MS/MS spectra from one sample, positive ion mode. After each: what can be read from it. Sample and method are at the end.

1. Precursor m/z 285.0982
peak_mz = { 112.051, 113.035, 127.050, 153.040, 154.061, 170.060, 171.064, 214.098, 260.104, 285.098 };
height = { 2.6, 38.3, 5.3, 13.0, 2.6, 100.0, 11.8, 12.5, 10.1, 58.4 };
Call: C14H13N4O3+ fits the precursor and fragments; [M+H]+ of C14H12N4O3. Structure not assigned. RT 51 s.
Peaks:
  113.035: C4H5N2O2+
  127.050: C5H7N2O2+
  153.040: C5H5N4O2+
  170.060: C11H8NO+
  214.098: C12H12N3O+ (loss of C2HNO2)
  285.098: C14H13N4O3+ (precursor)

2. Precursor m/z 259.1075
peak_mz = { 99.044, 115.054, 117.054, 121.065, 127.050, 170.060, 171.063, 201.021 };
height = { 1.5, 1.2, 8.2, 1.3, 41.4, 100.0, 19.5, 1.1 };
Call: Tentative composition C14H15N2O3+. RT 51 s.
Peaks:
  117.054: C5H9O3+
  127.050: C5H7N2O2+
  170.060: C11H8NO+ (loss of C3H7NO2)
Possible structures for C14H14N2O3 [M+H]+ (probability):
  CC(NC(=O)C=Cc1c[nH]c2ccccc12)C(=O)O (in silico) 0.12
  CC(NC(=O)C=Cc1cc2ccccc2[nH]1)C(=O)O (in silico) 0.06
  something else 0.82

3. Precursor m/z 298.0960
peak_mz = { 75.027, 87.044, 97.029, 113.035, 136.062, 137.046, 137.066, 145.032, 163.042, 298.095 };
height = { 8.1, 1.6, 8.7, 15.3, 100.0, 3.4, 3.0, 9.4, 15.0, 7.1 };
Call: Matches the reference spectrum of 5'-methylthioadenosine. Formula C11H15N5O3S, ion [M+H]+, structure CSCC1OC(n2cnc3c(N)ncnc32)C(O)C1O. Belongs to Nucleosides, nucleotides, and analogues / 5-deoxyribonucleosides. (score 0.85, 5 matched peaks). RT 55 s.
Peaks:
  75.027: C3H7S+
  97.029: C5H5O2+
  136.062: C5H6N5+ protonated adenine
  145.032: C6H9O2S+
  163.042: C6H11O3S+
  298.095: C11H16N5O3S+ (precursor)

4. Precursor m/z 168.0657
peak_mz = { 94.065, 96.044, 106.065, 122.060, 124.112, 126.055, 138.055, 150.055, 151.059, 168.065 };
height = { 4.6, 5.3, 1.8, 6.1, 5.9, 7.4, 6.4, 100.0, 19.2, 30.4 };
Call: [M+H]+, C8H9NO3, c1nc(C)c(O)c(C=O)c1CO, Pyridoxal [level 2]. Compound class: Organoheterocyclic compounds / Pyridines and derivatives. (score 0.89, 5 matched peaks). RT 69 s.
Peaks:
  94.065: C6H8N+ (loss of C2H2O3)
  106.065: C7H8N+ (loss of CH2O3)
  122.060: C7H8NO+ (loss of CH2O2)
  150.055: C8H8NO2+ (loss of H2O)
  168.065: C8H10NO3+ (precursor)

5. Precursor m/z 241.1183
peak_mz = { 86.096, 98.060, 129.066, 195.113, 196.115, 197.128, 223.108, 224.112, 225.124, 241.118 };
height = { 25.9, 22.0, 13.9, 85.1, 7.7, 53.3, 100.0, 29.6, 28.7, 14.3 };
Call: Ion C11H17N2O4+, likely [M+H]+ of C11H16N2O4; structure open. RT 73 s.
Peaks:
  86.096: C5H12N+
  98.060: C5H8NO+
  129.066: C5H9N2O2+
  195.113: C10H15N2O2+ (loss of CH2O2)
  197.128: C10H17N2O2+ (loss of CO2)
  223.108: C11H15N2O3+ (loss of H2O)
  241.118: C11H17N2O4+ (precursor)

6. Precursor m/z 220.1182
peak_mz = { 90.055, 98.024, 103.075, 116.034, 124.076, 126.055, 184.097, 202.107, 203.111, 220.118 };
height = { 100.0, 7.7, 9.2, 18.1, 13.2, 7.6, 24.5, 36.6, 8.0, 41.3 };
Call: Neutral formula C9H17NO5 ([M+H]+); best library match pantothenic acid, SMILES CC(C)(CO)C(O)C(=O)NCCC(=O)O. (Organooxygen compounds). RT 76 s.
Peaks:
  90.055: C3H8NO2+
  98.024: C4H4NO2+
  103.075: C5H11O2+
  116.034: C4H6NO3+
  124.076: C7H10NO+ (loss of C2H8O4)
  184.097: C9H14NO3+ (loss of 2 H2O)
  202.107: C9H16NO4+ (loss of H2O)
  220.118: C9H18NO5+ (precursor)

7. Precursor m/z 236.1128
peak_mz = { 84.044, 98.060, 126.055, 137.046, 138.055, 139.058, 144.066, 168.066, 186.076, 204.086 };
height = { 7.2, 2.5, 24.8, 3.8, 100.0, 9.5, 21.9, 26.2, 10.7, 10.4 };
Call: Level 2: Methyl 2-acetamido-2-deoxy-beta-D-glucopyranoside | C9H17NO6 | [M+H]+ | COC1OC(CO)C(O)C(O)C1NC(C)=O. Compound class: Organic oxygen compounds / Organooxygen compounds. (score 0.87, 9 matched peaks). RT 103 s.
Peaks:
  84.044: C4H6NO+
  126.055: C6H8NO2+
  138.055: C7H8NO2+ (loss of C2H10O4)
  144.066: C6H10NO3+ (loss of C3H8O3)
  168.066: C8H10NO3+ (loss of CH8O3)
  186.076: C8H12NO4+ (loss of CH6O2)
  204.086: C8H14NO5+ HexNAc oxonium

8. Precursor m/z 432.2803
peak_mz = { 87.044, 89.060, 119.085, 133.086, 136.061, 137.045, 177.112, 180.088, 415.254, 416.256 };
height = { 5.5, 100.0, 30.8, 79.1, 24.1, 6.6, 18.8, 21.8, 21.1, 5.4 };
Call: The ion is C18H42NO10+. Likely class: Organooxygen compounds. RT 151 s.
Peaks:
  87.044: C4H7O2+
  89.060: C4H9O2+
  119.085: C9H11+
  133.086: C6H13O3+
  137.045: C4H9O5+
  177.112: C8H17O4+
  415.254: C18H39O10+ (loss of NH3)

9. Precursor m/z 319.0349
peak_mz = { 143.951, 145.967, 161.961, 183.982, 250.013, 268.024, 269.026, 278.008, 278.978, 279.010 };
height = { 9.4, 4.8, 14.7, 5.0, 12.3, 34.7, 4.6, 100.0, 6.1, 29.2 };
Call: Unknown. RT 154 s.

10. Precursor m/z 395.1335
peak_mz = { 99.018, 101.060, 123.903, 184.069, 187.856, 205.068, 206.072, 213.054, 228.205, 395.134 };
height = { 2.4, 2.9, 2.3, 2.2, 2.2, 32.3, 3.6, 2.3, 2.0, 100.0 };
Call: Unknown. RT 156 s.

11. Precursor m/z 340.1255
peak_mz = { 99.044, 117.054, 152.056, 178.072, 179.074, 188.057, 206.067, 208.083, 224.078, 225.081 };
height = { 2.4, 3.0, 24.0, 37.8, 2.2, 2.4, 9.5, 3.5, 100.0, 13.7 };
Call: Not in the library, but it fragments like N2-(S)-Propano-deoxyguanosine (CC1CC(O)n2c(nc3c(ncn3C3CC(O)C(CO)O3)c2=O)N1) offset by +1.9793 = +O -CH2. 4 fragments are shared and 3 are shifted. Formula C13H17N5O6, [M+H]+. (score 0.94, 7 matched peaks). RT 156 s.
Peaks:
  99.044: C5H7O2+
  117.054: C5H9O3+
  152.056: C5H6N5O+
  178.072: C7H8N5O+
  206.067: C8H8N5O2+
  224.078: C8H10N5O3+

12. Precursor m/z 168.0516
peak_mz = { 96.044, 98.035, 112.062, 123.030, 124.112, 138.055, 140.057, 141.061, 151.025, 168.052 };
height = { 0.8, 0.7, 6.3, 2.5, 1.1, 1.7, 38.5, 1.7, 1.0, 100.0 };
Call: The ion is C5H6N5O2+. Likely class: Imidazopyrimidines. RT 161 s.
Peaks:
  123.030: C4H3N4O+ (loss of CH3NO)
  168.052: C5H6N5O2+ (precursor)

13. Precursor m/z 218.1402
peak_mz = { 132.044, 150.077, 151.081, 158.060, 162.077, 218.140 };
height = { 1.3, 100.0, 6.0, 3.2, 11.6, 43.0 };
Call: Ion C11H16N5+, likely [M+H]+ of C11H15N5; structure open. RT 212 s.
Peaks:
  150.077: C6H8N5+ (loss of C5H8)
  162.077: C7H8N5+ (loss of C4H8)
  218.140: C11H16N5+ (precursor)
Possible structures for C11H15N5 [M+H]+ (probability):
  9-methyl-N-(3-methylbut-2-enyl)purin-6-amine, CC(C)=CCNc1ncnc2c1ncn2C 0.26
  N-methyl-N-(3-methylbut-2-enyl)-7H-purin-6-amine, CC(C)=CCN(C)c1ncnc2nc[nH]c12 0.11
  CC(C)=CCNc1ncnc2c1cnn2C 0.08
  7-methyl-N-(3-methylbut-2-enyl)purin-6-amine, CC(C)=CCNc1ncnc2ncn(C)c12 0.07
  something else 0.48

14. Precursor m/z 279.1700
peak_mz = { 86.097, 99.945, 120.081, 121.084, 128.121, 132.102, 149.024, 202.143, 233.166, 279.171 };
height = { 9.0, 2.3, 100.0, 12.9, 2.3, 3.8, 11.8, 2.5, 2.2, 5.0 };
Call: C15H22N2O3, seen as [M+H]+. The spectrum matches H-Phe-Leu-OH, CC(C)CC(NC(=O)C(N)Cc1ccccc1)C(=O)O (MSI level 2). Ambiguous: Phenylalanylisoleucine (CCC(C)C(NC(=O)C(N)Cc1ccccc1)C(=O)O) fits too. Class: Organic acids and derivatives / Carboxylic acids and derivatives. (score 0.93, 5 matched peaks). RT 223 s.
Peaks:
  86.097: C5H12N+
  120.081: C8H10N+
  132.102: C6H14NO2+
  279.171: C15H23N2O3+ (precursor)

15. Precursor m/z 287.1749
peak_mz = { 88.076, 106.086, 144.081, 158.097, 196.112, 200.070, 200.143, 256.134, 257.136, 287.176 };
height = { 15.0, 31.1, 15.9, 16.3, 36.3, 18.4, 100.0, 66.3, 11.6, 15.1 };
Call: Ion C17H23N2O2+, likely [M+H]+ of C17H22N2O2; structure open. RT 230 s.
Peaks:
  88.076: C4H10NO+
  106.086: C4H12NO2+
  144.081: C10H10N+
  158.097: C11H12N+
  196.112: C14H14N+ (loss of C3H9NO2)
  200.070: C12H10NO2+ (loss of C5H13N)
  200.143: C14H18N+ (loss of C3H5NO2)
  256.134: C16H18NO2+ (loss of CH5N)
  287.176: C17H23N2O2+ (precursor)
Possible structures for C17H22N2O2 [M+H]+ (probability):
  CNC(Cc1c[nH]c2cccc(CC=C(C)C)c12)C(=O)O 0.27
  CC(C)=CCC12CC(C(=O)O)N(C)C1Nc1ccccc12 (in silico) 0.05
  something else 0.68

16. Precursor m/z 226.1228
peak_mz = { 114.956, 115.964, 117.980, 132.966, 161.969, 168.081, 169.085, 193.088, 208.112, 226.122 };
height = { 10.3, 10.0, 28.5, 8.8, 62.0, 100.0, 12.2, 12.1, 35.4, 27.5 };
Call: The ion is C15H16NO+. RT 232 s.
Peaks:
  168.081: C12H10N+ (loss of C3H6O)
  193.088: C14H11N+•
  208.112: C15H14N+ (loss of H2O)
  226.122: C15H16NO+ (precursor)
Possible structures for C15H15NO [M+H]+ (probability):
  4-phenyl-4-pyridin-2-ylbutan-2-one, CC(=O)CC(c1ccccc1)c1ccccn1 0.13
  something else 0.87

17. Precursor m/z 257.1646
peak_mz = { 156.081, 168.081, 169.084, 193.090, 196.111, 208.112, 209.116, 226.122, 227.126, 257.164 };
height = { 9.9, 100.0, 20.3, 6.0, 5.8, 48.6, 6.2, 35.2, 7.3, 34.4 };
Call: Neutral formula C16H20N2O ([M+H]+); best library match Chanoclavine-I, SMILES c12cccc3c1c(c[nH]2)CC(NC)C3C=C(C)CO. Compound class: Alkaloids and derivatives / Ergoline and derivatives. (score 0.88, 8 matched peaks). RT 235 s.
Peaks:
  156.081: C11H10N+
  168.081: C12H10N+ (loss of C4H11NO)
  196.111: C14H14N+ (loss of C2H7NO)
  208.112: C15H14N+ (loss of CH7NO)
  226.122: C15H16NO+ (loss of CH5N)
  257.164: C16H21N2O+ (precursor)

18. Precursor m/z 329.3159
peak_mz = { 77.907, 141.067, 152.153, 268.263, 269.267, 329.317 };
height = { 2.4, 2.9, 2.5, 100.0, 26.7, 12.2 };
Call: The ion is C19H41N2O2+. RT 251 s.
Peaks:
  268.263: C17H34NO+ (loss of C2H7NO)
  329.317: C19H41N2O2+ (precursor)
Possible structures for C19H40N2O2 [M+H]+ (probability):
  N,N-dimethyl-3-(tetradecanoylamino)propan-1-amine oxide, CCCCCCCCCCCCCC(=O)NCCC[N+](C)(C)[O-] 0.35
  6-(2-hydroxyethylamino)-N-undecylhexanamide, CCCCCCCCCCCNC(=O)CCCCCNCCO 0.04
  something else 0.61

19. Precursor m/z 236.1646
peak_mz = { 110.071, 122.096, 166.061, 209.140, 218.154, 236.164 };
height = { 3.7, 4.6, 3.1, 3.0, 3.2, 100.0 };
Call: The ion is C14H22NO2+. RT 254 s.
Peaks:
  122.096: C8H12N+
  209.140: C12H19NO2+•
  218.154: C14H20NO+ (loss of H2O)
  236.164: C14H22NO2+ (precursor)

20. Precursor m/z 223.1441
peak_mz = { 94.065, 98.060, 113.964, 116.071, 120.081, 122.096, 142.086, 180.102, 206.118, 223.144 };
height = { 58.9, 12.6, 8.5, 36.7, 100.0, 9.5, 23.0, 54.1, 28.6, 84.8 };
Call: The ion is C12H19N2O2+. RT 266 s.
Peaks:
  94.065: C6H8N+
  98.060: C5H8NO+
  116.071: C5H10NO2+
  120.081: C8H10N+
  122.096: C8H12N+
  142.086: C7H12NO2+ (loss of C5H7N)
  180.102: C10H14NO2+ (loss of C2H5N)
  206.118: C12H16NO2+ (loss of NH3)
  223.144: C12H19N2O2+ (precursor)

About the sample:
Organism: Homo sapiens
MS platform: Q Exactive
Preparation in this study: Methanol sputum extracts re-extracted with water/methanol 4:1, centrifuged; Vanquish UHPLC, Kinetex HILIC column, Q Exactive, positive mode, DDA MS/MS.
Aspergillus reads: present
Method: HILIC positive DDA Q Exactive
Clinical group: cystic fibrosis
Treatment: tobramycin
Extract: methanol, then water/methanol 4:1
Material: sputum
Title: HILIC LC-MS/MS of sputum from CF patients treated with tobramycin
